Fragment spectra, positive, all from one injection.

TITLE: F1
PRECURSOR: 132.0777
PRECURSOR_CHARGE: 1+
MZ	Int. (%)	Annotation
86.097	11
90.056	13	C3H8NO2+
132.077	100	C4H10N3O2+ (precursor)
//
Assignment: Creatine, CN(CC(=O)O)C(=N)N; C4H9N3O2, [M+H]+. No standard was run. Likely class: Carboxylic acids and derivatives. Estimated probability 0.96. Retention 0.3 min.
Candidates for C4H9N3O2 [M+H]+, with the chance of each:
- Creatine, CN(CC(=O)O)C(=N)N, p=0.96
- not listed, p=0.04

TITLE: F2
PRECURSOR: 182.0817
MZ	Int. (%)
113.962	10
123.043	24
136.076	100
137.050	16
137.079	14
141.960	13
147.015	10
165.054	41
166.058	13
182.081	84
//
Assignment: Unknown. Retention 0.4 min.

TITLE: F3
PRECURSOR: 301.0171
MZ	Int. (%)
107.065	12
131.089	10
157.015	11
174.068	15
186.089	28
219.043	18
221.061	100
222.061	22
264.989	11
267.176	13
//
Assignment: Unassigned. Retention 1.2 min.

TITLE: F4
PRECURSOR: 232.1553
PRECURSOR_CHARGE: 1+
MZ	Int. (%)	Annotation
85.030	13	C4H5O2+
86.035	4
97.061	2
144.102	5	C7H14NO2+
160.097	2	C7H14NO3+
173.082	11	C8H13O4+
186.072	2
188.011	2
191.040	2
232.155	100	C11H22NO4+ (precursor)
//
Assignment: Level 3: CAR 4:0 | C11H21NO4 | [M+H]+. Retention 1.3 min.

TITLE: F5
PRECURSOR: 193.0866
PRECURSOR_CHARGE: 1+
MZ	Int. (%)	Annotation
105.034	4	C7H5O+
105.070	11	C8H9+
123.968	6
133.066	57	C9H9O+
143.064	4
144.063	4
153.945	5
161.062	75	C10H9O2+
162.064	6
193.087	100	C11H13O3+ (precursor)
//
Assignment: Composition C11H13O3+; not identified further. Likely class: Phenols. Estimated probability 1.00. Retention 3.9 min.

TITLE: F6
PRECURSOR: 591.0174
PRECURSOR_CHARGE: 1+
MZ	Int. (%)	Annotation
86.098	4	C5H12N+
285.025	6
307.004	100
308.008	14
309.000	31
325.014	8
//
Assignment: Composition C20H18Cl2N8NaO4S2+; not identified further. Likely class: Benzene and substituted derivatives. Estimated probability 0.97. Retention 4.0 min.

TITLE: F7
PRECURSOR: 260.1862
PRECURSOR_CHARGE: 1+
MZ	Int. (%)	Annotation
85.029	23	C4H5O2+
99.079	2
117.069	3
130.070	3
144.100	5
184.989	4
193.011	3
201.114	10	C10H17O4+
251.125	3
260.187	100	C13H26NO4+ (precursor)
//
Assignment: Composition C13H26NO4+; not identified further. Likely class: Fatty Acyls. Estimated probability 0.99. Retention 4.0 min.

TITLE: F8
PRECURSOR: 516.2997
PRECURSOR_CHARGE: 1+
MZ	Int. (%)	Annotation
126.023	30	C2H8NO3S+
159.119	5
337.253	14	C24H33O+
355.265	7	C24H35O2+
462.267	29
463.271	9
480.278	100	C26H42NO5S+
481.283	34
482.281	7
498.289	19	C26H44NO6S+
//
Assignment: Level 2: taurohyocholic acid | C26H45NO7S | [M+H]+ | CC(CCC(=O)NCCS(=O)(=O)O)C1CCC2C3C(O)C(O)C4CC(O)CCC4(C)C3CCC12C. Compound class: Steroids and steroid derivatives. Retention 5.1 min.

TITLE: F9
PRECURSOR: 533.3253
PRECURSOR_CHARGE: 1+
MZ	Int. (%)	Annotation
148.006	39
337.253	39
462.267	100
463.275	34	C23H43O7S+
480.283	65	C26H42NO5S+
482.264	24
484.255	15
498.288	61	C26H44NO6S+
516.310	42
533.331	28	C26H49N2O7S+ (precursor)
//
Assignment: [M+NH4]+ of C26H45NO7S: Taurocholic acid, CC(CCC(=O)NCCS(=O)(=O)O)C1CCC2C3C(O)CC4CC(O)CCC4(C)C3CC(O)C12C, or an isomer much like it. Estimated probability 0.93. Retention 5.6 min.
Candidates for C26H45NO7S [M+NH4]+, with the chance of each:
- Taurocholic acid, CC(CCC(=O)NCCS(=O)(=O)O)C1CCC2C3C(O)CC4CC(O)CCC4(C)C3CC(O)C12C, p=0.28
- CC1CC(O)CC2CC(O)C3C(CC(O)C4(C)C(C(C)CCC(=O)NCCS(=O)(=O)O)CCC34)C12, p=0.04
- CC(CCC(=O)O)C1CCC2C3C(O)CC4CC(O)CC(S(=O)(=O)CCN)C4(C)C3CC(O)C12C, p=0.04
- CC(CCC(=O)NCCS(=O)(=O)O)C1C(O)CC2C3C(O)CC4CC(O)CCC4(C)C3CCC21C, p=0.04
- not listed, p=0.60

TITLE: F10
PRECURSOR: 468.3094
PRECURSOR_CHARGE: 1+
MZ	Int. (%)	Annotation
125.000	6	C2H6O4P+
184.074	100	C5H15NO4P+
185.079	6
468.309	61	C22H47NO7P+ (precursor)
//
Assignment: Composition C22H47NO7P+; not identified further. Likely class: Glycerophospholipids. Estimated probability 1.00. Retention 7.3 min.

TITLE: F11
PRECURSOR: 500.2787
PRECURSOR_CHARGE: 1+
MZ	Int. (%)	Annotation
107.084	5
129.060	5
136.937	5
359.258	100	C23H35O3+
360.263	14
361.269	10
468.313	5
498.340	9
498.379	6
500.283	34	C25H43NO7P+ (precursor)
//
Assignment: Fragments are those of a lysophosphatidylethanolamine. Mass fits LPE 20:5, C25H42NO7P, as [M+H]+. Retention 7.5 min.

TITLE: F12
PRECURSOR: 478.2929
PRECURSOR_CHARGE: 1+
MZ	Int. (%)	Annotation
86.096	6	C5H12N+
104.107	23	C5H14NO+
125.001	12	C2H6O4P+
184.075	100	C5H15NO4P+
299.258	5	C18H35O3+
337.275	28	C21H37O3+
338.279	5
464.315	7
//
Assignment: Composition C23H45NO7P+; not identified further. Estimated probability 1.00. Retention 7.8 min.

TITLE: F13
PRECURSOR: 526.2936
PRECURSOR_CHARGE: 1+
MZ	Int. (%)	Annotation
79.056	5	C6H7+
104.108	6	C5H14NO+
119.087	6	C9H11+
184.074	13	C5H15NO4P+
186.080	5
354.278	6
385.275	100	C25H37O3+
386.279	26
523.348	7
526.290	26
//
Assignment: Composition C27H45NO7P+; not identified further. Likely class: Glycerophospholipids. Estimated probability 0.99. Retention 7.8 min.

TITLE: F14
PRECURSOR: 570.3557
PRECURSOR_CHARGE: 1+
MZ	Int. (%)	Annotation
104.108	25	C5H14NO+
125.000	7	C2H6O4P+
184.074	87	C5H15NO4P+
185.079	4
552.346	5	C30H51NO6P+
570.356	100	C30H53NO7P+ (precursor)
//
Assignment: Fragments are those of a lysophosphatidylcholine. Mass fits LPC 22:5, C30H52NO7P, as [M+H]+. Retention 8.2 min.

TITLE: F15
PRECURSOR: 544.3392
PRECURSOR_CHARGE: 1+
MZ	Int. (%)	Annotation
86.097	9	C5H12N+
104.107	13	C5H14NO+
146.983	33	C2H5NaO4P+
184.074	51
339.291	26
475.216	7
485.266	28	C23H43NaO7P+
486.266	6
541.334	14
544.337	100	C26H52NNaO7P+ (precursor)
//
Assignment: Composition C26H52NNaO7P+; not identified further. Estimated probability 0.95. Retention 8.3 min.

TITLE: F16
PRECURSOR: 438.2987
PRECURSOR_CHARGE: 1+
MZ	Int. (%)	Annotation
155.013	4
266.285	48	C18H36N+
267.288	10
284.296	13	C18H38NO+
285.297	2
364.264	4
395.256	2
420.288	5	C21H43NO5P+
438.298	100	C21H45NO6P+ (precursor)
//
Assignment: C21H44NO6P, [M+H]+: LPE O-16:1 or an isomer (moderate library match). Compound class: ether lysophosphatidylethanolamine. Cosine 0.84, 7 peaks. Retention 8.4 min.

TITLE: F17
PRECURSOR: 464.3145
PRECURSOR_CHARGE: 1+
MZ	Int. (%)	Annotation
155.012	2	C3H8O5P+
173.022	3	C3H10O6P+
292.301	26	C20H38N+
293.303	6
310.311	8	C20H40NO+
311.317	2
327.291	2
390.279	3	C20H41NO4P+
446.306	5	C23H45NO5P+
464.315	100	C23H47NO6P+ (precursor)
//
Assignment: Lipid LPE O-18:2 (C23H46NO6P, [M+H]+), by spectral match. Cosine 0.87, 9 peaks. Retention 8.6 min.

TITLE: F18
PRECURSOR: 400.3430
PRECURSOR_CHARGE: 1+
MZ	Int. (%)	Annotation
85.029	19	C4H5O2+
86.032	1
136.937	1
144.097	2
283.261	1
337.201	4
341.273	7	C20H37O4+
342.273	3
398.765	1
400.342	100	C23H46NO4+ (precursor)
//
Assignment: Composition C23H46NO4+; not identified further. Likely class: Fatty Acyls. Estimated probability 1.00. Retention 8.6 min.

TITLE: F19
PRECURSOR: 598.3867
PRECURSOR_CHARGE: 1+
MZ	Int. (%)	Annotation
104.109	14
125.003	6
184.075	65	C5H15NO4P+
341.305	9	C21H41O3+
351.158	5	C15H28O7P+
475.214	5
551.281	5
595.379	22
596.383	9
598.392	100	C32H57NO7P+ (precursor)
//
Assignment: LPC 24:5, C32H56NO7P, [M+H]+; lysophosphatidylcholine by its class-specific fragments. Retention 8.8 min.

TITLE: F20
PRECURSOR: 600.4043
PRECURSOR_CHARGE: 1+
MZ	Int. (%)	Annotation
104.109	20	C5H14NO+
105.113	3
184.075	73	C5H15NO4P+
270.327	4
341.302	3
417.338	4	C27H45O3+
600.402	100	C32H59NO7P+ (precursor)
//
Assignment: LPC 24:4, C32H58NO7P, [M+H]+; lysophosphatidylcholine by its class-specific fragments. Double-bond position and branching are not determined. Retention 9.2 min.

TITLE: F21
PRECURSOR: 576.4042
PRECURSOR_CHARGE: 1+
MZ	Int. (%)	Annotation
104.108	16	C5H14NO+
125.001	7	C2H6O4P+
184.074	100	C5H15NO4P+
185.078	6
393.337	5	C25H45O3+
576.404	79	C30H59NO7P+ (precursor)
//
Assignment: lysophosphatidylcholine; LPC 22:2; C30H58NO7P; [M+H]+. Retention 9.4 min.

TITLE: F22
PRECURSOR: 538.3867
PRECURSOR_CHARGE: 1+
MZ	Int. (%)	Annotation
104.108	23	C5H14NO+
105.111	3
124.999	6
184.074	79	C5H15NO4P+
185.079	4
258.111	3	C8H21NO6P+
355.319	8
520.363	5
538.387	100	C27H57NO7P+ (precursor)
//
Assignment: Level 3: LPC 19:0 | C27H56NO7P | [M+H]+. Retention 9.5 min.

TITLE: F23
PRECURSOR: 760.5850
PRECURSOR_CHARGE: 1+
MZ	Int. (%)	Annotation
184.074	100	C5H15NO4P+
185.078	5
758.570	35
760.585	34	C42H83NO8P+ (precursor)
//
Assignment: Likely formula C42H82NO8P ([M+H]+, ion C42H83NO8P+). Estimated probability 0.96. Retention 9.6 min.

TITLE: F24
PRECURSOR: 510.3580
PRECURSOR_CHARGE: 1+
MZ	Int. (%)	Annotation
338.344	26	C22H44NO+
341.307	11	C21H41O3+
342.308	8
369.337	100	C23H45O3+
370.342	18
371.269	12
408.781	8
492.343	29
493.349	7
510.357	99	C25H53NO7P+ (precursor)
//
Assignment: Level 3: LPE 20:0 | C25H52NO7P | [M+H]+. Retention 9.7 min.

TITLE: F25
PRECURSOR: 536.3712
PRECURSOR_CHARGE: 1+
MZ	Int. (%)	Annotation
216.060	7
262.257	20
364.360	15	C24H46NO+
371.271	11
395.351	55
396.353	15
475.315	7
518.357	18
518.486	7
536.370	100	C27H55NO7P+ (precursor)
//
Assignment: [M+H]+ of LPE 22:1, C27H54NO7P (rule-based lipid annotation). Retention 9.9 min.

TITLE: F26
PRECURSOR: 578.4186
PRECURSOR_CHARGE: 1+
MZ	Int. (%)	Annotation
104.108	23	C5H14NO+
125.002	5
184.075	75	C5H15NO4P+
185.077	6
395.353	9	C25H47O3+
560.406	3
578.419	100	C30H61NO7P+ (precursor)
//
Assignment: lysophosphatidylcholine; LPC 22:1; C30H60NO7P; [M+H]+. Retention 10.0 min.

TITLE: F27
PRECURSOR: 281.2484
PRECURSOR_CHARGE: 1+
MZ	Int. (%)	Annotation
81.072	29	C6H9+
83.086	38	C6H11+
97.102	61	C7H13+
111.117	31	C8H15+
123.118	21	C9H15+
133.100	20
147.118	20	C11H15+
245.228	59	C18H29+
263.238	100	C18H31O+
281.247	36	C18H33O2+ (precursor)
//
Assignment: Composition C18H33O2+; not identified further. Likely class: Fatty Acyls. Estimated probability 1.00. Retention 10.2 min.

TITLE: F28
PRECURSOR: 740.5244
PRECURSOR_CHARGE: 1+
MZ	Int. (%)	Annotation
184.075	52	C5H15NO4P+
185.080	8
313.274	20	C19H37O3+
599.502	100
600.508	31
601.506	6
603.535	12	C39H71O4+
736.574	6
737.580	10
740.529	56	C41H75NO8P+ (precursor)
//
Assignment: Composition C41H75NO8P+; not identified further. Likely class: Glycerophospholipids. Estimated probability 1.00. Retention 10.3 min.

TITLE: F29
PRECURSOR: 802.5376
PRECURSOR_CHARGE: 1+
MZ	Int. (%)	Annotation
86.097	10	C5H12N+
146.983	31	C2H5NaO4P+
184.075	100
597.490	7
619.469	40
620.472	17
623.500	9
743.464	27	C41H69NaO8P+
744.468	12
802.537	91	C44H78NNaO8P+ (precursor)
//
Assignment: Composition C44H78NNaO8P+; not identified further. Estimated probability 0.94. Retention 10.7 min.

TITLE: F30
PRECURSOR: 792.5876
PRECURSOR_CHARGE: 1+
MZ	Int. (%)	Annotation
184.074	100	C5H15NO4P+
185.077	8
605.549	8
788.618	11
789.618	12
790.559	6
792.593	10	C46H83NO7P+ (precursor)
//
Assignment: Level 3: PC O-38:6 | C46H82NO7P | [M+H]+. Only the total of carbons and double bonds is known. Retention 10.7 min.

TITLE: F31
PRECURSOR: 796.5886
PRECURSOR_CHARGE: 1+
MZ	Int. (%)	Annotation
124.999	6
184.074	100	C5H15NO4P+
185.078	7
792.590	5
793.587	11
794.591	7
796.584	21	C45H83NO8P+ (precursor)
//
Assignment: Composition C45H83NO8P+; not identified further. Likely class: Glycerophospholipids. Estimated probability 0.99. Retention 11.1 min.

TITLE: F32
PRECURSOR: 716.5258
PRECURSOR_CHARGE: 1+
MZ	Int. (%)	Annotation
184.074	100	C5H15NO4P+
575.504	49	C37H67O4+
576.508	11
716.534	16	C39H75NO8P+ (precursor)
//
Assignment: Composition C39H75NO8P+; not identified further. Likely class: Glycerophospholipids. Estimated probability 1.00. Retention 11.2 min.

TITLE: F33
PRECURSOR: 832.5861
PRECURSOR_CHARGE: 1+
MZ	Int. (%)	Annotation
184.074	100	C5H15NO4P+
185.076	7
649.521	8
829.561	4
832.587	32	C48H83NO8P+ (precursor)
//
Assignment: Likely formula C48H82NO8P ([M+H]+, ion C48H83NO8P+). Likely class: Glycerophospholipids. Estimated probability 0.93. Retention 11.4 min.

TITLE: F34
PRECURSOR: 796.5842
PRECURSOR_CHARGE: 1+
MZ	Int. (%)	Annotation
125.002	5
184.074	100	C5H15NO4P+
185.077	8
792.583	5
793.580	5
794.570	11
796.588	20	C45H83NO8P+ (precursor)
//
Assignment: Composition C45H83NO8P+; not identified further. Estimated probability 0.99. Retention 11.4 min.

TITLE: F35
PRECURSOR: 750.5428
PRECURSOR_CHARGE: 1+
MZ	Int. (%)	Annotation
125.002	6	C2H6O4P+
184.074	100	C5H15NO4P+
185.079	7
361.275	7	C23H37O3+
609.527	23	C41H69O3+
610.528	12
611.536	4
746.578	6
747.577	22
750.544	23	C43H77NO7P+ (precursor)
//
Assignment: Composition C43H77NO7P+; not identified further. Likely class: Glycerophospholipids. Estimated probability 0.97. Retention 11.5 min.

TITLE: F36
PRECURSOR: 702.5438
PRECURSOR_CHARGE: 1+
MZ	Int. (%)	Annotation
184.075	100	C5H15NO4P+
185.078	9
279.269	9	C19H35O+
313.274	9	C19H37O3+
339.290	86	C21H39O3+
340.294	21
364.263	28	C18H39NO4P+
561.524	20	C37H69O3+
562.527	11
702.544	52	C39H77NO7P+ (precursor)
//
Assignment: Composition C39H77NO7P+; not identified further. Likely class: Glycerophospholipids. Estimated probability 1.00. Retention 11.8 min.

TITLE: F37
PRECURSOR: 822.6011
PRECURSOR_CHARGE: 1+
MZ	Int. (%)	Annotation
184.074	100	C5H15NO4P+
185.077	6
822.601	33	C47H85NO8P+ (precursor)
//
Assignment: Tentative composition C47H85NO8P+. Retention 11.8 min.

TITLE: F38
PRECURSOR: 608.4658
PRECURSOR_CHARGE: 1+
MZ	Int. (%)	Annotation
87.043	5	C4H7O2+
104.109	19
109.096	4
125.004	9
157.122	5
184.074	86	C5H15NO4P+
185.078	6
281.183	4
425.399	9	C27H53O3+
608.464	100	C32H67NO7P+ (precursor)
//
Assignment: Level 3: LPC 24:0 | C32H66NO7P | [M+H]+. Retention 12.3 min.

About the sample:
Sample origin: Mus musculus
Acquired on: Bruker impact HD (Q-TOF)
Material: colon
Time: embryonic day 17.5
Project: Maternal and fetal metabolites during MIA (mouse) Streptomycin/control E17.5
